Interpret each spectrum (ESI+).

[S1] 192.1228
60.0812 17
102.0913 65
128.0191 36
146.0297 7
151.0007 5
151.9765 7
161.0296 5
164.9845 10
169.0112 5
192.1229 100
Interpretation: The ion is C8H18NO4+. Retention 18 s.
Fragment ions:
60.0812 = C3H10N+
102.0913 = C5H12NO+ (C3H6O3 lost)
192.1229 = C8H18NO4+ precursor
Possible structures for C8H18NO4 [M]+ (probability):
C[N+](C)(C)CC1OC(O)C(O)C1O (in silico): 7%
C[N+](C)(C)CC(O)C(O)C(O)C=O (in silico): 6%
none of these: 87%

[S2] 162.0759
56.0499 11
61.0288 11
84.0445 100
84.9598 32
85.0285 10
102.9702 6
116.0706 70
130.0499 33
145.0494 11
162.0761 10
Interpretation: Ion C6H12NO4+, likely [M+H]+ of C6H11NO4; structure open. Retention 20 s.
Fragment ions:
56.0499 = C3H6N+
61.0288 = C2H5O2+
84.0445 = C4H6NO+ (C2H6O3 lost)
85.0285 = C4H5O2+ (C2H7NO2 lost)
116.0706 = C5H10NO2+ (CH2O2 lost)
130.0499 = C5H8NO3+ (CH4O lost)
145.0494 = C6H9O4+ (NH3 lost)
162.0761 = C6H12NO4+ precursor
Possible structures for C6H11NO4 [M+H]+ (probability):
Glutamic acid gamma methyl ester, COC(=O)CCC(N)C(=O)O: 11%
Aminoadipate, NC(CCCC(=O)O)C(=O)O: 6%
none of these: 83%

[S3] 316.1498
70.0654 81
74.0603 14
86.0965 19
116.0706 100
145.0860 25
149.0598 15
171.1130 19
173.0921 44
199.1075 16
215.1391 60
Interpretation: Ion C13H22N3O6+, likely [M+H]+ of C13H21N3O6; structure open. Retention 32 s.
Fragment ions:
70.0654 = C4H8N+
74.0603 = C3H8NO+
86.0965 = C5H12N+
116.0706 = C5H10NO2+
145.0860 = C7H13O3+
149.0598 = C9H9O2+
171.1130 = C8H15N2O2+
173.0921 = C7H13N2O3+
199.1075 = C9H15N2O3+
215.1391 = C10H19N2O3+

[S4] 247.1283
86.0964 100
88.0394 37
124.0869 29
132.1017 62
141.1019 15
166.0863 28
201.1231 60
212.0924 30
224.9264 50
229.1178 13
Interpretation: [M+H]+ of C10H18N2O5. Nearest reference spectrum aspartylleucine, CC(C)CC(NC(=O)C(N)CC(=O)O)C(=O)O; the fit is partial, so an isomer is as likely. Retention 36 s.
Fragment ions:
86.0964 = C5H12N+
88.0394 = C3H6NO2+
132.1017 = C6H14NO2+
141.1019 = C7H13N2O+
166.0863 = C9H12NO2+ (CH7NO3 lost)
201.1231 = C9H17N2O3+ (CH2O2 lost)
212.0924 = C10H14NO4+ (H2O + NH3 lost)
229.1178 = C10H17N2O4+ (H2O lost)

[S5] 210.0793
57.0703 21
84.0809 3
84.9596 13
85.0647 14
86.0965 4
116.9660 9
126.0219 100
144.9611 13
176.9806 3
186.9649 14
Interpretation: Ion C7H16NO4S+, likely [M+H]+ of C7H15NO4S; structure open. Likely class: Fatty Acyls. Retention 38 s.
Fragment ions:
57.0703 = C4H9+
85.0647 = C5H9O+
86.0965 = C5H12N+
126.0219 = C2H8NO3S+ (C5H8O lost)
Possible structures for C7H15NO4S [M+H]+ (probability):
CC(C)CC(=O)NCCS(=O)(=O)O (in silico): 10%
Tau-C5:0, CCCCC(=O)NCCS(=O)(=O)O (in silico): 7%
none of these: 83%

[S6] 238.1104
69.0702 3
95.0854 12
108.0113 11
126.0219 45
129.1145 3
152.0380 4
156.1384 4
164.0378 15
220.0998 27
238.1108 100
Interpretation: The ion is C9H20NO4S+. Retention 92 s.
Fragment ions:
69.0702 = C5H9+
95.0854 = C7H11+
108.0113 = C2H6NO2S+
126.0219 = C2H8NO3S+
152.0380 = C4H10NO3S+ (C5H10O lost)
156.1384 = C9H18NO+ (H2O3S lost)
164.0378 = C5H10NO3S+ (C4H10O lost)
220.0998 = C9H18NO3S+ (H2O lost)
238.1108 = C9H20NO4S+ precursor

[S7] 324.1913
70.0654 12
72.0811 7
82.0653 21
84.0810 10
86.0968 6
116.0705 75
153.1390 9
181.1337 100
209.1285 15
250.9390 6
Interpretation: Ion C16H26N3O4+, likely [M+H]+ of C16H25N3O4; structure open. Likely class: Carboxylic acids and derivatives. Retention 115 s.
Fragment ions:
70.0654 = C4H8N+
72.0811 = C4H10N+
82.0653 = C5H8N+
84.0810 = C5H10N+
86.0968 = C5H12N+
116.0705 = C5H10NO2+
153.1390 = C9H17N2+
181.1337 = C10H17N2O+
209.1285 = C11H17N2O2+

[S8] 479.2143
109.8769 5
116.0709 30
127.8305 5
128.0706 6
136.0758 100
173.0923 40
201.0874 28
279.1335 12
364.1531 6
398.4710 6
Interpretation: Ion C22H31N4O8+, likely [M+H]+ of C22H30N4O8; structure open. Retention 121 s.
Fragment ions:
116.0709 = C5H10NO2+
128.0706 = C6H10NO2+
136.0758 = C8H10NO+
173.0923 = C7H13N2O3+
201.0874 = C8H13N2O4+
279.1335 = C14H19N2O4+

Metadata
Organism or sample type: Mus musculus
Mass spectrometer: Q Exactive
Preparation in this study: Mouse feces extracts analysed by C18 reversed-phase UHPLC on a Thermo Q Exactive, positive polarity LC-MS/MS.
Material: feces
Medium: high-fat diet
Study: SEED - Fpr1
